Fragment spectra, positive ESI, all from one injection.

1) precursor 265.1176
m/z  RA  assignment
84.045  206  C4H6NO+
91.054  185  C7H7+ benzyl/tropylium
95.086  70
129.066  112  C5H9N2O2+
130.050  1000  C5H8NO3+
136.076  139  C8H10NO+
137.096  136
147.077  101  C5H11N2O3+
155.107  56
165.091  77
Level 2: Phenylacetylglutamine | C13H16N2O4 | [M+H]+ | C(CC(NC(=O)Cc1ccccc1)C(=O)O)C(N)=O A positional isomer or stereoisomer could give the same spectrum. Observed at 2.2 min.

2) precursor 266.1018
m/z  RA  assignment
84.045  280  C4H6NO+
91.054  321  C7H7+ benzyl/tropylium
102.055  170  C4H8NO2+
129.066  38
130.050  1000  C5H8NO3+
131.054  42
136.076  46
147.077  33
148.061  260  C5H10NO4+
220.097  21  C12H14NO3+ loss of CH2O2
Putatively N-Phenylacetylglutamic acid (C13H15NO5, [M+H]+): O=C(O)CCC(NC(=O)Cc1ccccc1)C(=O)O. Observed at 2.1 min.

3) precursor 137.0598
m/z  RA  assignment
67.055  272  C5H7+ loss of C3H2O2
79.055  412  C6H7+ loss of C2H2O2
81.070  1000  C6H9+ loss of C2O2
91.054  747  C7H7+ loss of CH2O2
93.070  147  C7H9+ loss of CO2
95.049  193  C6H7O+ loss of C2H2O
95.086  229
109.065  570  C7H9O+ loss of CO
119.049  118  C8H7O+ loss of H2O
137.060  783  C8H9O2+ precursor
Composition C8H9O2+; not identified further. (p = 1.00). Observed at 2.2 min.

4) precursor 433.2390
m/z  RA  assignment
60.081  160  C3H10N+
81.070  80  C6H9+
85.029  1000  C4H5O2+
130.086  94  C6H12NO2+
144.102  138  C7H14NO2+
151.112  163  C10H15O+
169.122  154  C10H17O2+
230.121  89  C11H20NO2S+
253.144  421  C14H21O4+
433.237  895  C20H37N2O6S+ precursor
Ion C20H37N2O6S+, likely [M+H]+ of C20H36N2O6S; structure open. (p = 0.91). Observed at 2.4 min.
Possible structures for C20H36N2O6S [M+H]+ (probability): CCCCCC=CC(CC(=O)OC(CC(=O)[O-])C[N+](C)(C)C)SCC(N)C(=O)O (in silico) 14%; CCCCCC=CC(CC(=O)OC(CCC(=O)[O-])[N+](C)(C)C)SCC(N)C(=O)O (in silico) 3%; other 83%

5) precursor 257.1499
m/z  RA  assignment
83.086  173  C6H11+
84.045  219  C4H6NO+
101.071  105  C4H9N2O+
111.080  203  C7H11O+
128.107  130  C7H14NO+
129.066  247  C5H9N2O2+
130.050  1000  C5H8NO3+
147.076  359  C5H11N2O3+
240.123  105  C12H18NO4+ loss of NH3
257.150  195  C12H21N2O4+ precursor
Composition C12H21N2O4+; not identified further. Class: Carboxylic acids and derivatives. (p = 1.00). Observed at 2.2 min.

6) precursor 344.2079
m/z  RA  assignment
60.081  249  C3H10N+
85.029  1000  C4H5O2+
109.101  105  C8H13+
119.086  397  C9H11+
121.101  114  C9H13+
137.096  444  C9H13O+
165.091  370  C10H13O2+
183.102  151  C10H15O3+
201.112  139  C10H17O4+
344.207  916  C17H30NO6+ precursor
Lipid: CAR 10:2;O2 (C17H29NO6, [M+H]+). The places of the oxygens and of any double bond are not determined. Observed at 2.4 min.

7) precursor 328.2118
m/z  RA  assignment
60.081  215  C3H10N+
79.055  108  C6H7+
81.070  124  C6H9+
85.029  997  C4H5O2+
93.070  90  C7H9+
107.086  426  C8H11+
121.101  218  C9H13+
149.096  320  C10H13O+
167.107  155  C10H15O2+
328.212  1000  C17H30NO5+ precursor
Fragments are those of a acylcarnitine. Mass fits CAR 10:2;O, C17H29NO5, as [M+H]+. Observed at 2.3 min.

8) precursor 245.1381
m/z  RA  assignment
121.101  1000  C9H13+
130.050  578
131.086  335  C10H11+
145.101  486  C11H13+
148.061  355
163.112  734  C11H15O+ loss of CH6O4
173.096  366  C12H13O+ loss of H8O4
191.107  764  C12H15O2+ loss of 3 H2O
227.128  417  C12H19O4+ loss of H2O
245.138  481  C12H21O5+ precursor
Precursor ion composition C12H21O5+; no structure assigned. Observed at 2.4 min.

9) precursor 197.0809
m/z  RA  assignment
107.086  37
121.029  74  C7H5O2+ loss of C3H8O2
123.081  37
133.101  53
135.117  38
137.060  584  C8H9O2+ loss of C2H4O2
151.076  1000  C9H11O2+ loss of CH2O2
179.071  969  C10H11O3+ loss of H2O
180.074  37
197.081  96  C10H13O4+ precursor
Composition C10H13O4+; not identified further. (p = 1.00). Observed at 2.5 min.

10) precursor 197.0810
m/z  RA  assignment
85.029  370  C4H5O2+
91.054  159  C7H7+
105.070  368  C8H9+ loss of C2H4O4
109.065  160  C7H9O+ loss of C3H4O3
121.029  1000  C7H5O2+ loss of C3H8O2
122.032  147
123.081  110  C8H11O+ loss of C2H2O3
133.065  394  C9H9O+ loss of CH2O2 + H2O
137.060  630  C8H9O2+ loss of C2H4O2
151.076  385  C9H11O2+ loss of CH2O2
Composition C10H13O4+; not identified further. (p = 1.00). Observed at 2.2 min.

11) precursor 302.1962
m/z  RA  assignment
60.081  142  C3H10N+
81.070  522  C6H9+
85.029  151  C4H5O2+
99.081  1000  C6H11O+
141.091  44  C8H13O2+
144.102  37
145.050  43  C6H9O4+
159.102  61  C8H15O3+
243.123  113  C12H19O5+ loss of C3H9N
302.196  843  C15H28NO5+ precursor
Ion C15H28NO5+, likely [M+H]+ of C15H27NO5; structure open. (p = 0.94). Observed at 2.1 min.
Possible structures for C15H27NO5 [M+H]+ (probability): CC1CCCC(CC(=O)OC(CC(=O)[O-])C[N+](C)(C)C)O1 (in silico) 12%; CCC1CCC(CC(=O)OC(CC(=O)[O-])C[N+](C)(C)C)O1 (in silico) 3%; other 85%

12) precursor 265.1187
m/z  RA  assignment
70.066  43
83.061  44  C4H7N2+
84.045  202  C4H6NO+
91.054  151  C7H7+ benzyl/tropylium
101.071  33  C4H9N2O+
129.066  122  C5H9N2O2+
130.050  1000  C5H8NO3+
131.054  23
136.076  157  C8H10NO+
147.077  116  C5H11N2O3+
Level 2: Phenylacetylglutamine | C13H16N2O4 | [M+H]+ | NC(=O)CCC(NC(=O)Cc1ccccc1)C(=O)O Regioisomers cannot be ruled out by MS2. Observed at 2.0 min.

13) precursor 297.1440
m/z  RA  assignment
84.081  142  C5H10N+
134.097  284  C9H12N+
150.092  1000  C9H12NO+
192.102  458  C11H14NO2+
209.129  107  C11H17N2O2+ loss of C3H4O3
213.124  280  C10H17N2O3+ loss of C4H4O2
237.124  171  C12H17N2O3+ loss of C2H4O2
239.139  127  C12H19N2O3+ loss of C2H2O2
255.134  916  C12H19N2O4+ loss of C2H2O
297.145  203  C14H21N2O5+ precursor
Ion C14H21N2O5+, likely [M+H]+ of C14H20N2O5; structure open. (p = 0.90). Observed at 2.2 min.

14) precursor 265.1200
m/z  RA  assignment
59.050  93
83.061  41  C4H7N2+
84.045  202  C4H6NO+
91.054  158  C7H7+ benzyl/tropylium
120.081  72
129.066  127  C5H9N2O2+
130.050  1000  C5H8NO3+
136.076  157  C8H10NO+
147.077  110  C5H11N2O3+
151.076  141
Neutral formula C13H16N2O4 ([M+H]+); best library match Phenylacetylglutamine, SMILES NC(=O)CCC(NC(=O)Cc1ccccc1)C(=O)O. Observed at 2.4 min.

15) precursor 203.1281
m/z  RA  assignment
57.034  161  C3H5O+
71.049  209  C4H7O+
79.054  283  C6H7+
93.070  295  C7H9+
97.065  211  C6H9O+
107.086  1000  C8H11+ loss of C2H8O4
121.101  512
131.086  175
149.096  710  C10H13O+ loss of 3 H2O
167.107  297  C10H15O2+ loss of 2 H2O
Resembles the [M+H]+ spectrum of 10-Hydroxydecanoic acid (O=C(O)CCCCCCCCCO, m/z 189.1485); the precursor differs by +O -H2. So [M+H]+ of C10H18O4. The link is tentative. Observed at 2.1 min.

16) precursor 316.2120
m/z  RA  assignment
60.081  171  C3H10N+
85.029  646  C4H5O2+
95.086  75  C7H11+
113.096  50  C7H13O+
127.112  712  C8H15O+
144.102  58  C7H14NO2+
155.107  802  C9H15O2+
157.050  142  C7H9O4+
257.138  134  C13H21O5+ loss of C3H9N
316.212  1000  C16H30NO5+ precursor
[M+H]+ of CAR 9:1;O, C16H29NO5 (rule-based lipid annotation). Observed at 2.4 min.

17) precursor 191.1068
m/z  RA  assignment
91.054  149  C7H7+
107.049  236  C7H7O+ loss of C5H8O
131.086  1000  C10H11+ loss of C2H4O2
133.065  154  C9H9O+ loss of C3H6O
145.101  606  C11H13+ loss of CH2O2
146.060  151
163.076  135  C10H11O2+ loss of C2H4
163.112  225  C11H15O+ loss of CO
173.096  357  C12H13O+ loss of H2O
191.107  763  C12H15O2+ precursor
Composition C12H15O2+; not identified further. (p = 1.00). Observed at 2.3 min.

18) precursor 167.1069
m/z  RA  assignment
79.055  428  C6H7+ loss of C4H8O2
84.960  634
93.070  296  C7H9+ loss of C3H6O2
97.065  138  C6H9O+ loss of C4H6O
102.970  149
105.070  99  C8H9+ loss of C2H6O2
107.086  1000  C8H11+ loss of C2H4O2
121.101  421  C9H13+ loss of CH2O2
149.096  278  C10H13O+ loss of H2O
167.107  146  C10H15O2+ precursor
Composition C10H15O2+; not identified further. Possibly formed in the source. (p = 1.00). Observed at 2.4 min.

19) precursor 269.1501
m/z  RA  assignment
81.070  147  C6H9+
84.045  217  C4H6NO+
95.086  523  C7H11+
101.071  135  C4H9N2O+
123.081  728  C8H11O+
129.066  447  C5H9N2O2+
130.050  1000  C5H8NO3+
140.107  207  C8H14NO+
147.077  603  C5H11N2O3+
269.151  176  C13H21N2O4+ precursor
Ion C13H21N2O4+, likely [M+H]+ of C13H20N2O4; structure open. (p = 0.75). Observed at 2.4 min.

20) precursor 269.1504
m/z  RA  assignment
81.070  100  C6H9+
84.045  383  C4H6NO+
95.086  558  C7H11+
101.071  179  C4H9N2O+
107.049  100  C7H7O+
123.081  577  C8H11O+
129.066  279  C5H9N2O2+
130.050  1000  C5H8NO3+
140.107  168  C8H14NO+
147.077  384  C5H11N2O3+
Ion C13H21N2O4+, likely [M+H]+ of C13H20N2O4; structure open. (p = 0.75). Observed at 2.3 min.

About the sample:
Source: Homo sapiens
Instrument: Q Exactive
Method: C18 positive ESI, Q Exactive
Extract: methanol
Material: urine
Clinical group: healthy
Study: Amerindians UrbanizationGradient
